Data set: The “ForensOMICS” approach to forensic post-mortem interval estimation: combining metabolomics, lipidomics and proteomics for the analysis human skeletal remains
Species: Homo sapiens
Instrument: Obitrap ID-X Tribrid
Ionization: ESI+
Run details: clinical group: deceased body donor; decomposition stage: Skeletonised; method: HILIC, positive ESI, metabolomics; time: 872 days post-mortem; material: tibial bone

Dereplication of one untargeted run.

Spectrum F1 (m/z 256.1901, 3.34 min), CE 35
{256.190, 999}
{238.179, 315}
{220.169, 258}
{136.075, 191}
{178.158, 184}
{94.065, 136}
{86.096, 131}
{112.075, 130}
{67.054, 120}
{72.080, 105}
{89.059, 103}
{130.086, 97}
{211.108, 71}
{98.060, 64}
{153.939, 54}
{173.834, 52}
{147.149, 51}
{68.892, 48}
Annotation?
Ion formula C14H26NO3+; adduct and structure open. Confidence 1.00.
Assigned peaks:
  67.054 = C5H7+
  72.080 = C4H10N+
  86.096 = C5H12N+
  94.065 = C6H8N+
  98.060 = C5H8NO+
  112.075 = C6H10NO+
  130.086 = C6H12NO2+
  136.075 = C8H10NO+
  178.158 = C12H20N+ (loss of C2H6O3)
  220.169 = C14H22NO+ (loss of 2 H2O)
  238.179 = C14H24NO2+ (loss of H2O)
  256.190 = precursor

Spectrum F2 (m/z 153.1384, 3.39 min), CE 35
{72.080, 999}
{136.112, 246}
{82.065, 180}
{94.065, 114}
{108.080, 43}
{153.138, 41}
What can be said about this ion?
Ion formula C9H17N2+; adduct and structure open. Confidence 1.00.
Assigned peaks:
  72.080 = C4H10N+ (loss of C5H7N)
  82.065 = C5H8N+ (loss of C4H9N)
  94.065 = C6H8N+ (loss of C3H9N)
  108.080 = C7H10N+ (loss of C2H7N)
  136.112 = C9H14N+ (loss of NH3)
  153.138 = precursor

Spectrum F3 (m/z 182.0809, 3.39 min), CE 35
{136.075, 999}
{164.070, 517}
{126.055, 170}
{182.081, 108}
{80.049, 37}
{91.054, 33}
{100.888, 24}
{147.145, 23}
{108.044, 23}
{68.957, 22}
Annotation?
C9H12NO3+; most likely C9H11NO3 as [M+H]+. No structure assigned. Confidence 0.98.
Assigned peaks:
  126.055 = C6H8NO2+ (loss of C3H4O)
  136.075 = C8H10NO+ (loss of CH2O2)
  164.070 = C9H10NO2+ (loss of H2O)
  182.081 = precursor

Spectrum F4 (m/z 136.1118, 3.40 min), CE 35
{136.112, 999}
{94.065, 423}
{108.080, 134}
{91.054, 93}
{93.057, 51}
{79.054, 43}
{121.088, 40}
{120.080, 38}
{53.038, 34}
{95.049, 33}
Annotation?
Ion formula C9H14N+; adduct and structure open. Confidence 1.00.
Assigned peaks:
  53.038 = C4H5+ (loss of C5H9N)
  79.054 = C6H7+ (loss of C3H7N)
  91.054 = C7H7+ (loss of C2H7N)
  93.057 = C6H7N+•
  94.065 = C6H8N+ (loss of C3H6)
  108.080 = C7H10N+ (loss of C2H4)
  120.080 = C8H10N+ (loss of CH4)
  136.112 = precursor

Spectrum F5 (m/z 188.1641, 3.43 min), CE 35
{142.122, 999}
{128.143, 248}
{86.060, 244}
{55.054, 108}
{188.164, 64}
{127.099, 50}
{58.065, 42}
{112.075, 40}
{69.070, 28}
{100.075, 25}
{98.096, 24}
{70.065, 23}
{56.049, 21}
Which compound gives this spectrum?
C10H22NO2+; most likely C10H21NO2 as [M+H]+. No structure assigned. Confidence 0.98.
Assigned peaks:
  55.054 = C4H7+
  58.065 = C3H8N+
  86.060 = C4H8NO+
  128.143 = C8H18N+ (loss of C2H4O2)
  142.122 = C8H16NO+ (loss of C2H6O)
  188.164 = precursor

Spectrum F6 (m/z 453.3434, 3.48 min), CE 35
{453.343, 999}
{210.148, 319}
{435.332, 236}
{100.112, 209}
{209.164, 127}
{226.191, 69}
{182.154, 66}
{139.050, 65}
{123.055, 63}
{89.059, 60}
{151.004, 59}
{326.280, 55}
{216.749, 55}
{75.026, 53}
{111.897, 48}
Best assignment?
Ion formula C24H45N4O4+; adduct and structure open. Likely class: Lactams. Confidence 1.00.
Assigned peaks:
  100.112 = C6H14N+
  123.055 = C6H7N2O+
  139.050 = C6H7N2O2+
  182.154 = C11H20NO+
  209.164 = C12H21N2O+
  210.148 = C12H20NO2+
  226.191 = C12H24N3O+
  326.280 = C18H36N3O2+
  435.332 = C24H43N4O3+ (loss of H2O)
  453.343 = precursor

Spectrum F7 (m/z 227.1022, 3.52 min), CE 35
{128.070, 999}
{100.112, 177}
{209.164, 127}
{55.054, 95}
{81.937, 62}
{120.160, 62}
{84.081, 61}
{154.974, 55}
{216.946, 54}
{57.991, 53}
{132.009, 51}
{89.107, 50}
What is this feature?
Ion formula C10H15N2O4+; adduct and structure open. Confidence 0.99.
Assigned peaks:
  55.054 = C4H7+
  84.081 = C5H10N+
  128.070 = C6H10NO2+ (loss of C4H5NO2)

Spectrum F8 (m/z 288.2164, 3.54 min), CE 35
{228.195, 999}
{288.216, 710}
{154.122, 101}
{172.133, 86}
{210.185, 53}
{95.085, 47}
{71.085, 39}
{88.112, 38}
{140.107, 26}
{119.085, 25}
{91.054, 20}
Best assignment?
Ion formula C15H30NO4+; adduct and structure open. Likely class: Fatty Acyls. Confidence 1.00.
Assigned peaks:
  95.085 = C7H11+
  154.122 = C9H16NO+
  172.133 = C9H18NO2+
  210.185 = C13H24NO+ (loss of C2H6O3)
  228.195 = C13H26NO2+ (loss of C2H4O2)
  288.216 = precursor

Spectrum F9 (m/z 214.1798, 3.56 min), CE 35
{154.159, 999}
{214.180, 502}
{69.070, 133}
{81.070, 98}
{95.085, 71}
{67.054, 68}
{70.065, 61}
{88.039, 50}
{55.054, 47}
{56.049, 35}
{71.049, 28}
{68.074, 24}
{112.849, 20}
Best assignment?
Ion formula C12H24NO2+; adduct and structure open. Confidence 1.00.
Assigned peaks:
  55.054 = C4H7+
  67.054 = C5H7+
  69.070 = C5H9+
  70.065 = C4H8N+
  81.070 = C6H9+
  88.039 = C3H6NO2+
  95.085 = C7H11+
  154.159 = C10H20N+ (loss of C2H4O2)
  214.180 = precursor

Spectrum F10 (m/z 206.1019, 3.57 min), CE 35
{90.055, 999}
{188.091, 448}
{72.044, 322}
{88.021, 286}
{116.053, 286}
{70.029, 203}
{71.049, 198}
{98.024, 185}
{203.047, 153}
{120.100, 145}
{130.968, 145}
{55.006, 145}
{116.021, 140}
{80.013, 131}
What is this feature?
Ion formula C8H16NO5+; adduct and structure open. Confidence 0.98.
Assigned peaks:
  70.029 = C3H4NO+
  71.049 = C4H7O+
  72.044 = C3H6NO+
  80.013 = C4H2NO+
  90.055 = C3H8NO2+
  98.024 = C4H4NO2+
  188.091 = C8H14NO4+ (loss of H2O)

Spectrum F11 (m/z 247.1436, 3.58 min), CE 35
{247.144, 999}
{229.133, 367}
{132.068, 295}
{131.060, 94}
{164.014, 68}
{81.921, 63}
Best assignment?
Ion formula C14H19N2O2+; adduct and structure open. Confidence 0.98.
Assigned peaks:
  131.060 = C8H7N2+
  132.068 = C8H8N2+•
  229.133 = C14H17N2O+ (loss of H2O)
  247.144 = precursor

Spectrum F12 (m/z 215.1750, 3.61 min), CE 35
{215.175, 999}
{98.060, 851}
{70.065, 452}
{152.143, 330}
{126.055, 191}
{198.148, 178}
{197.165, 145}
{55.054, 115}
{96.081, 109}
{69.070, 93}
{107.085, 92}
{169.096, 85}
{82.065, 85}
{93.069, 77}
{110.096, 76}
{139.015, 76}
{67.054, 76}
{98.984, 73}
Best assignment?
C11H23N2O2+; most likely C11H22N2O2 as [M+H]+. No structure assigned. Confidence 0.84.
Assigned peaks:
  55.054 = C4H7+
  67.054 = C5H7+
  69.070 = C5H9+
  70.065 = C4H8N+
  82.065 = C5H8N+
  93.069 = C7H9+
  96.081 = C6H10N+
  98.060 = C5H8NO+
  107.085 = C8H11+
  110.096 = C7H12N+
  152.143 = C10H18N+ (loss of CH5NO2)
  197.165 = C11H21N2O+ (loss of H2O)
  198.148 = C11H20NO2+ (loss of NH3)
  215.175 = precursor
